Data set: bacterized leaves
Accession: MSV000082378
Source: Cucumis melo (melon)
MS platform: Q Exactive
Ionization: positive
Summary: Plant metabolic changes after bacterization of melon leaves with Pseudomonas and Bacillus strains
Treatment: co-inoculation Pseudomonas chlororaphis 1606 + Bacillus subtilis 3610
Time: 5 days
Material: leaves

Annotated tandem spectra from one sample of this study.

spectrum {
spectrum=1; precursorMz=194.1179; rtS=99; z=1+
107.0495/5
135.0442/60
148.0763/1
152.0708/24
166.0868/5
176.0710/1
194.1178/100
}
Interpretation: Ion formula C11H16NO2+; adduct and structure open. Confidence 1.00.
Annotated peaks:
  194.1178 C11H16NO2+ precursor
  166.0868 C9H12NO2+ (loss of C2H4)
  152.0708 C8H10NO2+ (loss of C3H6)
  135.0442 C8H7O2+ (loss of C3H9N)
  107.0495 C7H7O+ (loss of C4H9NO)
Possible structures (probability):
  0.14 isoproterenol, CC(C)NCC(O)c1ccc(O)c(O)c1 as [M+H-H2O]+
  0.06 2-phenyl-2-(propan-2-ylamino)acetic acid, CC(C)NC(C(=O)O)c1ccccc1 as [M+H]+
  0.05 (4-carboxyphenyl)methyl-trimethylazanium, C[N+](C)(C)Cc1ccc(C(=O)O)cc1 as [M]+
  0.04 2-phenyl-2-(propylamino)acetic acid, CCCNC(C(=O)O)c1ccccc1 as [M+H]+
  0.71 none of these

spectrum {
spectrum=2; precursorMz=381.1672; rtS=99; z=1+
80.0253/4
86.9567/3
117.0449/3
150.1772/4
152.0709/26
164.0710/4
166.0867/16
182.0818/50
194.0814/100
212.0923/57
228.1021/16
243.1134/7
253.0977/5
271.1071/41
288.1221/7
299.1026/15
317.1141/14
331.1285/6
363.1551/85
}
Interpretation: C18H25N2O7+; most likely C18H24N2O7 as [M+H]+. No structure assigned. Confidence 0.98.
Annotated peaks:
  363.1551 C18H23N2O6+ (loss of H2O)
  331.1285 C17H19N2O5+ (loss of CH6O2)
  317.1141 C16H17N2O5+ (loss of C2H8O2)
  299.1026 C16H15N2O4+ (loss of C2H10O3)
  271.1071 C15H15N2O3+ (loss of C3H10O4)
  253.0977 C15H13N2O2+ (loss of C3H12O5)
  243.1134 C14H15N2O2+ (loss of C4H10O5)
  228.1021 C14H14NO2+ (loss of C4H11NO5)
  212.0923 C10H14NO4+ (loss of C8H11NO3)
  194.0814 C10H12NO3+ (loss of C8H13NO4)
  182.0818 C9H12NO3+ (loss of C9H13NO4)
  166.0867 C9H12NO2+
  164.0710 C9H10NO2+
  152.0709 C8H10NO2+

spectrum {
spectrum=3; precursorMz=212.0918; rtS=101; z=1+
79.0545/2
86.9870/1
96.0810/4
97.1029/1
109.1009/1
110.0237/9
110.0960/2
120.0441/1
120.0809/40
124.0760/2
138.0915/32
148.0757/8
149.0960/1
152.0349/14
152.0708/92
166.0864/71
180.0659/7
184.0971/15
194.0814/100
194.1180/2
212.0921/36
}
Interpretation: Ion formula C10H14NO4+; adduct and structure open. Confidence 1.00. Co-elutes with 2, which gives this ion as a fragment: possibly formed in the source.
Annotated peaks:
  212.0921 C10H14NO4+ precursor
  194.0814 C10H12NO3+ (loss of H2O)
  184.0971 C9H14NO3+ (loss of CO)
  180.0659 C9H10NO3+ (loss of CH4O)
  166.0864 C9H12NO2+ (loss of CH2O2)
  152.0708 C8H10NO2+ (loss of C2H4O2)
  152.0349 C7H6NO3+ (loss of C3H8O)
  148.0757 C9H10NO+ (loss of CH2O2 + H2O)
  138.0915 C8H12NO+ (loss of C2H2O3)
  120.0809 C8H10N+ (loss of C2H4O4)
  110.0237 C5H4NO2+ (loss of C5H10O2)
  96.0810 C6H10N+ (loss of C4H4O4)

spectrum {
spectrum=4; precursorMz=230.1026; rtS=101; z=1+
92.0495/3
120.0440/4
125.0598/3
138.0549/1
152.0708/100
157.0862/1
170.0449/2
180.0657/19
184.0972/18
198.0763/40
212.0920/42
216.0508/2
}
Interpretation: C10H16NO5+; most likely C10H15NO5 as [M+H]+. No structure assigned. Confidence 0.98.
Annotated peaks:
  212.0920 C10H14NO4+ (loss of H2O)
  198.0763 C9H12NO4+ (loss of CH4O)
  184.0972 C9H14NO3+ (loss of CH2O2)
  180.0657 C9H10NO3+ (loss of CH6O2)
  152.0708 C8H10NO2+ (loss of C2H6O3)
  120.0440 C7H6NO+ (loss of C3H10O4)

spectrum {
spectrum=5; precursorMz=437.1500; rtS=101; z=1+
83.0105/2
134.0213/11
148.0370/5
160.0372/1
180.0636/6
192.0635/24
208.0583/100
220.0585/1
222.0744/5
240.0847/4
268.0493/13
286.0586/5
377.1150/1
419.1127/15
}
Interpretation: Unknown.

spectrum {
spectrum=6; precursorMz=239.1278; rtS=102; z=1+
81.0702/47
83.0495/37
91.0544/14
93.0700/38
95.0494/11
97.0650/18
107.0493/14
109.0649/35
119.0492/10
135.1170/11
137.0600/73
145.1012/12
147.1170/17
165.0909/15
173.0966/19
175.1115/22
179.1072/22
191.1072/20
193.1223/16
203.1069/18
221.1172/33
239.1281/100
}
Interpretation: C13H19O4+; most likely C13H18O4 as [M+H]+. No structure assigned. Confidence 0.76.
Annotated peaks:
  239.1281 C13H19O4+ precursor
  221.1172 C13H17O3+ (loss of H2O)
  203.1069 C13H15O2+ (loss of 2 H2O)
  193.1223 C12H17O2+ (loss of CH2O2)
  191.1072 C12H15O2+ (loss of CH4O2)
  179.1072 C11H15O2+ (loss of C2H4O2)
  175.1115 C12H15O+ (loss of CH2O2 + H2O)
  173.0966 C12H13O+ (loss of CH6O3)
  165.0909 C10H13O2+ (loss of C3H6O2)
  147.1170 C11H15+ (loss of C2H4O4)
  145.1012 C11H13+ (loss of C2H6O4)
  137.0600 C8H9O2+ (loss of C5H10O2)
  135.1170 C10H15+ (loss of C3H4O4)
  119.0492 C8H7O+ (loss of C5H12O3)
  109.0649 C7H9O+ (loss of C6H10O3)
  107.0493 C7H7O+ (loss of C6H12O3)
  97.0650 C6H9O+ (loss of C7H10O3)
  95.0494 C6H7O+ (loss of C7H12O3)
  93.0700 C7H9+ (loss of C6H10O4)
  91.0544 C7H7+ (loss of C6H12O4)
  83.0495 C5H7O+ (loss of C8H12O3)
  81.0702 C6H9+ (loss of C7H10O4)

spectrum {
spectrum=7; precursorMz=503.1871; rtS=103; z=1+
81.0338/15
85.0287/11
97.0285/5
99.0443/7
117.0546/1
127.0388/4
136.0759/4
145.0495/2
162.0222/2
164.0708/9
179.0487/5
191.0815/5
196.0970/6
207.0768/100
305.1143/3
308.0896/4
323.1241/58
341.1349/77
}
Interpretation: C21H31N2O12+; most likely C21H30N2O12 as [M+H]+. No structure assigned. Confidence 0.94.
Annotated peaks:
  341.1349 C15H21N2O7+ (loss of C6H10O5)
  323.1241 C15H19N2O6+ (loss of C6H12O6)
  207.0768 C10H11N2O3+
  196.0970 C10H14NO3+
  191.0815 C10H11N2O2+
  179.0487 C13H7O+
  164.0708 C9H10NO2+
  136.0759 C8H10NO+
  99.0443 C5H7O2+
  97.0285 C5H5O2+
  85.0287 C4H5O2+
  81.0338 C5H5O+

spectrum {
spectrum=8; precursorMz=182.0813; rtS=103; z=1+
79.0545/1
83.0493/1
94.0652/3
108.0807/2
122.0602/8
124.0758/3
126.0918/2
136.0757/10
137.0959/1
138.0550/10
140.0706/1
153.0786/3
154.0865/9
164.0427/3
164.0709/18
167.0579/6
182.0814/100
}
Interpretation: Ion formula C9H12NO3+; adduct and structure open. Confidence 1.00.
Annotated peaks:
  182.0814 C9H12NO3+ precursor
  167.0579 C8H9NO3+•
  164.0709 C9H10NO2+ (loss of H2O)
  154.0865 C8H12NO2+ (loss of CO)
  153.0786 C8H11NO2+•
  140.0706 C7H10NO2+ (loss of C2H2O)
  138.0550 C7H8NO2+ (loss of C2H4O)
  136.0757 C8H10NO+ (loss of CH2O2)
  126.0918 C7H12NO+ (loss of C2O2)
  124.0758 C7H10NO+ (loss of C2H2O2)
  122.0602 C7H8NO+ (loss of C2H4O2)
  108.0807 C7H10N+ (loss of C2H2O3)
  94.0652 C6H8N+ (loss of C3H4O3)
  79.0545 C6H7+ (loss of C3H5NO3)

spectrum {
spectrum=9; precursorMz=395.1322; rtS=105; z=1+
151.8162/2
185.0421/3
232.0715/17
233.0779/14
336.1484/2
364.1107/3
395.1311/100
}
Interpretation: [M+Na]+ of C17H24O9: Syringin, COc1cc(C=CCO)cc(OC)c1OC1OC(CO)C(O)C(O)C1O, or an isomer much like it. Confidence 0.90.
Annotated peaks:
  395.1311 C17H24NaO9+ precursor
  233.0779 C11H14NaO4+ (loss of C6H10O5)
  232.0715 C11H13NaO4+•
  185.0421 C6H10NaO5+
Possible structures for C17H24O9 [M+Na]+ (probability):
  0.90 Syringin, COc1cc(C=CCO)cc(OC)c1OC1OC(CO)C(O)C(O)C1O
  0.10 none of these

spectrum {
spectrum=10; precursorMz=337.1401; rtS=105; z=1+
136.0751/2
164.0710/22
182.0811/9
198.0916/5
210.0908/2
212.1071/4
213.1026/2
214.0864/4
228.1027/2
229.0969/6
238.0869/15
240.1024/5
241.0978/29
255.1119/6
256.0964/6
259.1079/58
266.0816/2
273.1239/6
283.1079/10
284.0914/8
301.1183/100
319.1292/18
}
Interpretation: C16H21N2O6+; most likely C16H20N2O6 as [M+H]+. No structure assigned. Confidence 0.96.
Annotated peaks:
  319.1292 C16H19N2O5+ (loss of H2O)
  301.1183 C16H17N2O4+ (loss of 2 H2O)
  284.0914 C16H14NO4+ (loss of 2 H2O + NH3)
  283.1079 C16H15N2O3+ (loss of 3 H2O)
  273.1239 C15H17N2O3+ (loss of CH2O2 + H2O)
  259.1079 C14H15N2O3+ (loss of C2H6O3)
  256.0964 C15H14NO3+ (loss of CH7NO3)
  241.0978 C14H13N2O2+ (loss of C2H8O4)
  240.1024 C15H14NO2+ (loss of CH7NO4)
  238.0869 C15H12NO2+ (loss of CH9NO4)
  229.0969 C13H13N2O2+ (loss of C3H8O4)
  198.0916 C13H12NO+ (loss of C3H9NO5)
  182.0811 C9H12NO3+ (loss of C7H9NO3)
  164.0710 C9H10NO2+ (loss of C7H11NO4)
Possible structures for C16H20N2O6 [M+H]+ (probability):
  0.12 CC1=C(C(O)CO)C(=O)NC1=CC1=C(C)C(CCC(=O)O)C(=O)N1 (in silico)
  0.04 OCc1cnc(CCc2ncc(CO)c(CO)c2O)c(O)c1CO
  0.03 CC1=C(CCC(=O)O)C(=O)NC1=CC1(O)NC(=O)C(C)=C1CCO (in silico)
  0.81 none of these

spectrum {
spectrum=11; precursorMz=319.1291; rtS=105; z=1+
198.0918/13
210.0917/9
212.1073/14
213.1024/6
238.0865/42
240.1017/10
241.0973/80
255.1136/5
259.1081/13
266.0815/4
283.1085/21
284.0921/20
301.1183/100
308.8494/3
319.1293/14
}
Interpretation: Best ion formula, uncertain: C16H19N2O5+. Another ion of the same compound would help confirm this. Confidence 0.70.
Annotated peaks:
  319.1293 C16H19N2O5+ precursor
  301.1183 C16H17N2O4+ (loss of H2O)
  284.0921 C16H14NO4+ (loss of H2O + NH3)
  283.1085 C16H15N2O3+ (loss of 2 H2O)
  266.0815 C16H12NO3+ (loss of 2 H2O + NH3)
  259.1081 C14H15N2O3+ (loss of C2H4O2)
  255.1136 C15H15N2O2+ (loss of CH2O2 + H2O)
  241.0973 C14H13N2O2+ (loss of C2H6O3)
  240.1017 C15H14NO2+ (loss of CH5NO3)
  238.0865 C15H12NO2+ (loss of CH7NO3)
  213.1024 C13H13N2O+ (loss of C3H6O4)
  212.1073 C14H14NO+ (loss of C2H5NO4)
  210.0917 C14H12NO+ (loss of C2H7NO4)
  198.0918 C13H12NO+ (loss of C3H7NO4)

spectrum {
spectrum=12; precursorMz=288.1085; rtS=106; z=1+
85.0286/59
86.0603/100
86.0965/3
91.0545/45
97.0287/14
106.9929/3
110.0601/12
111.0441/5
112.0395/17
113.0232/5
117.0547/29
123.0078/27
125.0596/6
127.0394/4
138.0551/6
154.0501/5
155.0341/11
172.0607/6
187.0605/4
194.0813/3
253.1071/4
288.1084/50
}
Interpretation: Ion formula C12H18NO7+; adduct and structure open. Confidence 0.99.
Annotated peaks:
  288.1084 C12H18NO7+ precursor
  172.0607 C7H10NO4+ (loss of C5H8O3)
  155.0341 C7H7O4+ (loss of C5H11NO3)
  154.0501 C7H8NO3+ (loss of C5H10O4)
  138.0551 C7H8NO2+ (loss of C5H10O5)
  125.0596 C7H9O2+ (loss of C5H9NO5)
  117.0547 C5H9O3+ (loss of C7H9NO4)
  113.0232 C5H5O3+ (loss of C7H13NO4)
  112.0395 C5H6NO2+ (loss of C7H12O5)
  111.0441 C6H7O2+ (loss of C6H11NO5)
  110.0601 C6H8NO+ (loss of C6H10O6)
  97.0287 C5H5O2+ (loss of C7H13NO5)
  91.0545 C7H7+ (loss of C5H11NO7)
  86.0603 C4H8NO+
  85.0286 C4H5O2+
